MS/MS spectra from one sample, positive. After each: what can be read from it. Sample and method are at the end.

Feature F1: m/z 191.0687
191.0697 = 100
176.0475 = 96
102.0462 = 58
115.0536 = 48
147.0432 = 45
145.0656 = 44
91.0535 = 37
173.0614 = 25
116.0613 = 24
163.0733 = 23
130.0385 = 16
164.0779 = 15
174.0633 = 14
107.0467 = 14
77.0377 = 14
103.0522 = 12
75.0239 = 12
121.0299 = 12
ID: Composition C11H11O3+; not identified further. It comes off at 6.2 min.
Peak assignments: m/z 191.0697 precursor | m/z 176.0475 C10H8O3+• | m/z 147.0432 C9H7O2+ | m/z 145.0656 C10H9O+ | m/z 116.0613 C9H8+• | m/z 115.0536 C9H7+ | m/z 102.0462 C8H6+• | m/z 91.0535 C7H7+ | m/z 77.0377 C6H5+

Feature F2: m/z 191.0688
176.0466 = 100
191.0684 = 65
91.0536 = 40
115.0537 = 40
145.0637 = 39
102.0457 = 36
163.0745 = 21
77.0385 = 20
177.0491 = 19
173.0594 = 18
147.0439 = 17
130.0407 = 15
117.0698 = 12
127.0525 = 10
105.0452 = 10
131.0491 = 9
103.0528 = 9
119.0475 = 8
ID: Composition C11H11O3+; not identified further. It comes off at 6.2 min.
Peak assignments: m/z 191.0684 precursor | m/z 176.0466 C10H8O3+• | m/z 173.0594 C11H9O2+ | m/z 163.0745 C10H11O2+ | m/z 147.0439 C9H7O2+ | m/z 145.0637 C10H9O+ | m/z 131.0491 C9H7O+ | m/z 130.0407 C9H6O+• | m/z 117.0698 C9H9+ | m/z 115.0537 C9H7+ | m/z 103.0528 C8H7+ | m/z 102.0457 C8H6+• | m/z 91.0536 C7H7+ | m/z 77.0385 C6H5+

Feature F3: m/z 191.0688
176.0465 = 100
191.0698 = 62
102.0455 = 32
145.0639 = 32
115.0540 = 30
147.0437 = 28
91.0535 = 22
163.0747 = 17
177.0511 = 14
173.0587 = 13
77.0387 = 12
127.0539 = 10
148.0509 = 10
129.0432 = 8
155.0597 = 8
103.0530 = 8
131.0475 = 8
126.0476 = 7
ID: Composition C11H11O3+; not identified further. It comes off at 6.2 min.
Peak assignments: m/z 191.0698 precursor | m/z 176.0465 C10H8O3+• | m/z 173.0587 C11H9O2+ | m/z 163.0747 C10H11O2+ | m/z 148.0509 C9H8O2+• | m/z 147.0437 C9H7O2+ | m/z 145.0639 C10H9O+ | m/z 127.0539 C10H7+ | m/z 115.0540 C9H7+ | m/z 103.0530 C8H7+ | m/z 102.0455 C8H6+• | m/z 91.0535 C7H7+ | m/z 77.0387 C6H5+

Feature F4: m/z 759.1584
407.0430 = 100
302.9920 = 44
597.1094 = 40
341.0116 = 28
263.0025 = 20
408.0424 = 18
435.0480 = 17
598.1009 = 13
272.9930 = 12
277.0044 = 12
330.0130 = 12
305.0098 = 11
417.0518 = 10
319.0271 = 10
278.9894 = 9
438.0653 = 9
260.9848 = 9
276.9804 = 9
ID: Unknown. It comes off at 6.2 min.

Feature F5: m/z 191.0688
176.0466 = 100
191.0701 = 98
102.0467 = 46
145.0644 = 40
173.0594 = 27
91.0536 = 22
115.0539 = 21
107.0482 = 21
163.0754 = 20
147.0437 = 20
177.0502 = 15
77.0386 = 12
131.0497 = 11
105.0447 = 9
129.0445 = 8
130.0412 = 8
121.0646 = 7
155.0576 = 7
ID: Composition C11H11O3+; not identified further. It comes off at 6.2 min.
Peak assignments: m/z 191.0701 precursor | m/z 176.0466 C10H8O3+• | m/z 173.0594 C11H9O2+ | m/z 163.0754 C10H11O2+ | m/z 147.0437 C9H7O2+ | m/z 145.0644 C10H9O+ | m/z 131.0497 C9H7O+ | m/z 121.0646 C8H9O+ | m/z 115.0539 C9H7+ | m/z 107.0482 C7H7O+ | m/z 102.0467 C8H6+• | m/z 91.0536 C7H7+ | m/z 77.0386 C6H5+

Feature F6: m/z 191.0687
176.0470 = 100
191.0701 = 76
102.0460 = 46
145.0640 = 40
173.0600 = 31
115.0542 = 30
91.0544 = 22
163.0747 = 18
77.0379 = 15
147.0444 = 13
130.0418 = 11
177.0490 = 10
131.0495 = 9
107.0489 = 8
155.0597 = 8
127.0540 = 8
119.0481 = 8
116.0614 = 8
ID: Composition C11H11O3+; not identified further. It comes off at 6.2 min.
Peak assignments: m/z 191.0701 precursor | m/z 176.0470 C10H8O3+• | m/z 173.0600 C11H9O2+ | m/z 163.0747 C10H11O2+ | m/z 147.0444 C9H7O2+ | m/z 145.0640 C10H9O+ | m/z 131.0495 C9H7O+ | m/z 130.0418 C9H6O+• | m/z 127.0540 C10H7+ | m/z 119.0481 C8H7O+ | m/z 115.0542 C9H7+ | m/z 107.0489 C7H7O+ | m/z 102.0460 C8H6+• | m/z 91.0544 C7H7+ | m/z 77.0379 C6H5+

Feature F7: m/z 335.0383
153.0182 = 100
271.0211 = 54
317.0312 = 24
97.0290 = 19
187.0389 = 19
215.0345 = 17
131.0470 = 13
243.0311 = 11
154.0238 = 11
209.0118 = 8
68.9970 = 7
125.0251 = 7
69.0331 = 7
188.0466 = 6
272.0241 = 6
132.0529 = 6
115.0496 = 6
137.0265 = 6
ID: Likely formula C15H10O9 ([M+H]+, ion C15H11O9+). It comes off at 6.3 min.
Peak assignments: m/z 215.0345 C12H7O4+ | m/z 187.0389 C11H7O3+ | m/z 153.0182 C7H5O4+ | m/z 97.0290 C5H5O2+ | m/z 69.0331 C4H5O+ | m/z 68.9970 C3HO2+

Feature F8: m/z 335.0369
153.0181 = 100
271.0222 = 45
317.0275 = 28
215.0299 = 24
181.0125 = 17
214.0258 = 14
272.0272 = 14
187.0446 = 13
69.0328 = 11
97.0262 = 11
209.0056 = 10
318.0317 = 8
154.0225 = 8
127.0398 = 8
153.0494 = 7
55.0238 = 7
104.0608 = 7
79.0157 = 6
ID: Likely formula C15H10O9 ([M+H]+, ion C15H11O9+). It comes off at 6.4 min.
Peak assignments: m/z 317.0275 C15H9O8+ | m/z 181.0125 C8H5O5+ | m/z 153.0181 C7H5O4+ | m/z 69.0328 C4H5O+

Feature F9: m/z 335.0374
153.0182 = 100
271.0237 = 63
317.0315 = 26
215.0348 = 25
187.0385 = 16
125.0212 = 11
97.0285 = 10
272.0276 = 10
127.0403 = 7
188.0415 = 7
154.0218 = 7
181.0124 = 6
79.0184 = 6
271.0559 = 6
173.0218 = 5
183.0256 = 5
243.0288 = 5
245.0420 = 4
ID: Likely formula C15H10O9 ([M+H]+, ion C15H11O9+). It comes off at 6.4 min.
Peak assignments: m/z 245.0420 C13H9O5+ | m/z 243.0288 C13H7O5+ | m/z 215.0348 C12H7O4+ | m/z 187.0385 C11H7O3+ | m/z 181.0124 C8H5O5+ | m/z 153.0182 C7H5O4+ | m/z 97.0285 C5H5O2+ | m/z 79.0184 C5H3O+

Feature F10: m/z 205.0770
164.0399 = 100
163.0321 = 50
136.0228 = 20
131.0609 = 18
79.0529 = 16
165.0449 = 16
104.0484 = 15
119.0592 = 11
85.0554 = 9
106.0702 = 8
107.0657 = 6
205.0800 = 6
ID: Likely formula C11H12N2S ([M+H]+, ion C11H13N2S+). It comes off at 6.4 min.
Structure candidates for C11H12N2S [M+H]+, most likely first: 6-methyl-2-prop-2-enylsulfanyl-1H-benzimidazole, C=CCSc1nc2ccc(C)cc2[nH]1 38% | 4-methyl-2-prop-2-enylsulfanyl-1H-benzimidazole, C=CCSc1nc2c(C)cccc2[nH]1 4% | something else 58%
Peak assignments: m/z 205.0800 precursor | m/z 164.0399 C8H8N2S+• | m/z 163.0321 C8H7N2S+ | m/z 131.0609 C8H7N2+ | m/z 119.0592 C7H7N2+ | m/z 104.0484 C7H6N+ | m/z 79.0529 C6H7+

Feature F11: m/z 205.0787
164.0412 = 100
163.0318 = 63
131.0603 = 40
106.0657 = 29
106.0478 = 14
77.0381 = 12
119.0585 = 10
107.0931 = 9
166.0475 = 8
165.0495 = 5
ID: Likely formula C11H12N2S ([M+H]+, ion C11H13N2S+). It comes off at 6.4 min.
Structure candidates for C11H12N2S [M+H]+, most likely first: 6-methyl-2-prop-2-enylsulfanyl-1H-benzimidazole, C=CCSc1nc2ccc(C)cc2[nH]1 38% | 4-methyl-2-prop-2-enylsulfanyl-1H-benzimidazole, C=CCSc1nc2c(C)cccc2[nH]1 4% | something else 58%
Peak assignments: m/z 164.0412 C8H8N2S+• | m/z 163.0318 C8H7N2S+ | m/z 131.0603 C8H7N2+ | m/z 106.0657 C7H8N+ | m/z 77.0381 C6H5+

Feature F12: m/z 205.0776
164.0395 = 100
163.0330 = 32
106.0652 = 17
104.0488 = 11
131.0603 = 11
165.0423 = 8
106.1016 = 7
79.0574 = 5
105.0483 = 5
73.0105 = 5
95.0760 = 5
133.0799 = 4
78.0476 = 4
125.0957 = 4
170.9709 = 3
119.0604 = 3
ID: Likely formula C11H12N2S ([M+H]+, ion C11H13N2S+). It comes off at 6.4 min.
Structure candidates for C11H12N2S [M+H]+, most likely first: 6-methyl-2-prop-2-enylsulfanyl-1H-benzimidazole, C=CCSc1nc2ccc(C)cc2[nH]1 38% | 4-methyl-2-prop-2-enylsulfanyl-1H-benzimidazole, C=CCSc1nc2c(C)cccc2[nH]1 4% | something else 58%
Peak assignments: m/z 164.0395 C8H8N2S+• | m/z 163.0330 C8H7N2S+ | m/z 131.0603 C8H7N2+ | m/z 106.0652 C7H8N+ | m/z 105.0483 C3H9N2S+ | m/z 104.0488 C7H6N+ | m/z 73.0105 C3H5S+

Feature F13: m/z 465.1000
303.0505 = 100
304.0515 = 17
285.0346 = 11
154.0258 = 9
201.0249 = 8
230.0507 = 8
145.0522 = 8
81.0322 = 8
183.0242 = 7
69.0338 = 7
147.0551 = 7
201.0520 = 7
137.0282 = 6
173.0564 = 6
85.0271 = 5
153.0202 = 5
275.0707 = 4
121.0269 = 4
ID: Composition C21H21O12+; not identified further. Class: Flavonoids. It comes off at 7.0 min.
Peak assignments: m/z 303.0505 C15H11O7+ | m/z 275.0707 C18H11O3+ | m/z 201.0249 C4H9O9+ | m/z 85.0271 C4H5O2+ | m/z 81.0322 C5H5O+ | m/z 69.0338 C4H5O+

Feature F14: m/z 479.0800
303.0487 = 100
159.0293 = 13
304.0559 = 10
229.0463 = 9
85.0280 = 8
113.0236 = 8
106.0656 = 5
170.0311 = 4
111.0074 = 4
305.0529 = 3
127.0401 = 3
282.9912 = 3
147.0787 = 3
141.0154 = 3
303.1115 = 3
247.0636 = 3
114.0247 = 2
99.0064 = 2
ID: C21H18O13, [M+H]+: Quercetin-3-O-glucuronide or an isomer (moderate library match). O=C(O)C1OC(Oc2c(-c3ccc(O)c(O)c3)oc3cc(O)cc(O)c3c2=O)C(O)C(O)C1O. Class: Flavonoids. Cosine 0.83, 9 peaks. It comes off at 7.0 min.
Peak assignments: m/z 304.0559 C15H12O7+• | m/z 303.0487 C15H11O7+ | m/z 159.0293 C6H7O5+ | m/z 113.0236 C5H5O3+ | m/z 85.0280 C4H5O2+

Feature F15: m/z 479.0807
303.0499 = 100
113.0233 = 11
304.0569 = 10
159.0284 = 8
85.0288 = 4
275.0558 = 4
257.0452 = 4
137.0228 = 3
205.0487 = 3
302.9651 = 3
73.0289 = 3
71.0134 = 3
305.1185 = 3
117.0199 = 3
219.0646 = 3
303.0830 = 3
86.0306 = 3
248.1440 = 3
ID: Formula C21H18O13, ion [M+H]+. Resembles Quercetin-3-O-glucuronide (O=C(O)C1OC(Oc2c(-c3ccc(O)c(O)c3)oc3cc(O)cc(O)c3c2=O)C(O)C(O)C1O) but not peak for peak; possibly an isomer. (Phenylpropanoids and polyketides / Flavonoids). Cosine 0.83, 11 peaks. It comes off at 7.0 min.
Peak assignments: m/z 304.0569 C15H12O7+• | m/z 303.0499 C15H11O7+ | m/z 257.0452 C14H9O5+ | m/z 159.0284 C6H7O5+ | m/z 137.0228 C7H5O3+ | m/z 113.0233 C5H5O3+ | m/z 85.0288 C4H5O2+ | m/z 73.0289 C3H5O2+ | m/z 71.0134 C3H3O2+

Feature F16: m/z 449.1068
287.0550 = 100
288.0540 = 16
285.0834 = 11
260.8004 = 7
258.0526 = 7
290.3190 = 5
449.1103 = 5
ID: Composition C21H21O11+; not identified further. Class: Flavonoids. It comes off at 7.1 min.
Peak assignments: m/z 449.1103 precursor | m/z 287.0550 C15H11O6+

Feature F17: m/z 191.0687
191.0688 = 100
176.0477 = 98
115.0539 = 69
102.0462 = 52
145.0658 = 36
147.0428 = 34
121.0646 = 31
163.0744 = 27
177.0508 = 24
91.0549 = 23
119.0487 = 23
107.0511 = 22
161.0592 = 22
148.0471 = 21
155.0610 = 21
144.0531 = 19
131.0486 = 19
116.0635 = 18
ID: Composition C11H11O3+; not identified further. It comes off at 7.2 min.
Peak assignments: m/z 191.0688 precursor | m/z 176.0477 C10H8O3+• | m/z 163.0744 C10H11O2+ | m/z 161.0592 C10H9O2+ | m/z 147.0428 C9H7O2+ | m/z 131.0486 C9H7O+ | m/z 121.0646 C8H9O+ | m/z 119.0487 C8H7O+ | m/z 115.0539 C9H7+ | m/z 102.0462 C8H6+• | m/z 91.0549 C7H7+

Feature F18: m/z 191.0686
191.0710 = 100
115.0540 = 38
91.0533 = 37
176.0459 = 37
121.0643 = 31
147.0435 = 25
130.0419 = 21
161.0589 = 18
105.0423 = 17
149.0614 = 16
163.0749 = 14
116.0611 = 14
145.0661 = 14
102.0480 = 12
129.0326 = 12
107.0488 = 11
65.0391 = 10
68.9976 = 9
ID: Composition C11H11O3+; not identified further. It comes off at 7.2 min.
Peak assignments: m/z 191.0710 precursor | m/z 176.0459 C10H8O3+• | m/z 163.0749 C10H11O2+ | m/z 161.0589 C10H9O2+ | m/z 147.0435 C9H7O2+ | m/z 130.0419 C9H6O+• | m/z 129.0326 C9H5O+ | m/z 121.0643 C8H9O+ | m/z 116.0611 C9H8+• | m/z 115.0540 C9H7+ | m/z 107.0488 C7H7O+ | m/z 91.0533 C7H7+ | m/z 68.9976 C3HO2+ | m/z 65.0391 C5H5+

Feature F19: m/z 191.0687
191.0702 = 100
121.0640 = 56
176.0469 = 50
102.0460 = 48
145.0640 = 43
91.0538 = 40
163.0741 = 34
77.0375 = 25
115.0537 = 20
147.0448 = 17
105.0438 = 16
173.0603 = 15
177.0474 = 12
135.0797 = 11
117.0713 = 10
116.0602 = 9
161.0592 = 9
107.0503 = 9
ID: Composition C11H11O3+; not identified further. It comes off at 7.2 min.
Peak assignments: m/z 191.0702 precursor | m/z 176.0469 C10H8O3+• | m/z 173.0603 C11H9O2+ | m/z 163.0741 C10H11O2+ | m/z 161.0592 C10H9O2+ | m/z 147.0448 C9H7O2+ | m/z 145.0640 C10H9O+ | m/z 135.0797 C9H11O+ | m/z 121.0640 C8H9O+ | m/z 115.0537 C9H7+ | m/z 102.0460 C8H6+• | m/z 91.0538 C7H7+ | m/z 77.0375 C6H5+

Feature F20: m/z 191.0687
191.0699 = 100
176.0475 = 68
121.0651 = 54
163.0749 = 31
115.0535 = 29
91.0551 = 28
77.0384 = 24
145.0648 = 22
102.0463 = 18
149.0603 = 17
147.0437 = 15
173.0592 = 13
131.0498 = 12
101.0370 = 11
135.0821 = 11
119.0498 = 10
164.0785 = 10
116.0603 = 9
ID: Composition C11H11O3+; not identified further. It comes off at 7.2 min.
Peak assignments: m/z 191.0699 precursor | m/z 176.0475 C10H8O3+• | m/z 173.0592 C11H9O2+ | m/z 163.0749 C10H11O2+ | m/z 149.0603 C9H9O2+ | m/z 147.0437 C9H7O2+ | m/z 145.0648 C10H9O+ | m/z 131.0498 C9H7O+ | m/z 121.0651 C8H9O+ | m/z 119.0498 C8H7O+ | m/z 115.0535 C9H7+ | m/z 102.0463 C8H6+• | m/z 91.0551 C7H7+ | m/z 77.0384 C6H5+

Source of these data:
Organism: Nepenthes x ventrata
Mass spectrometer: Bruker Daltonics maXis series
This injection: treatment: fed Drosophila melanogaster; time: 72 h; material: pitcher tissue; extract: polar (methanol buffer); method: diluted 1:10 injection, positive mode
Data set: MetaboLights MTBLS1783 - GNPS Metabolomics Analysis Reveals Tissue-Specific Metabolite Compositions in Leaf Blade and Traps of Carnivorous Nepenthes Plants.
Tags: GNPS Metabolomics MetaboLights
Accession: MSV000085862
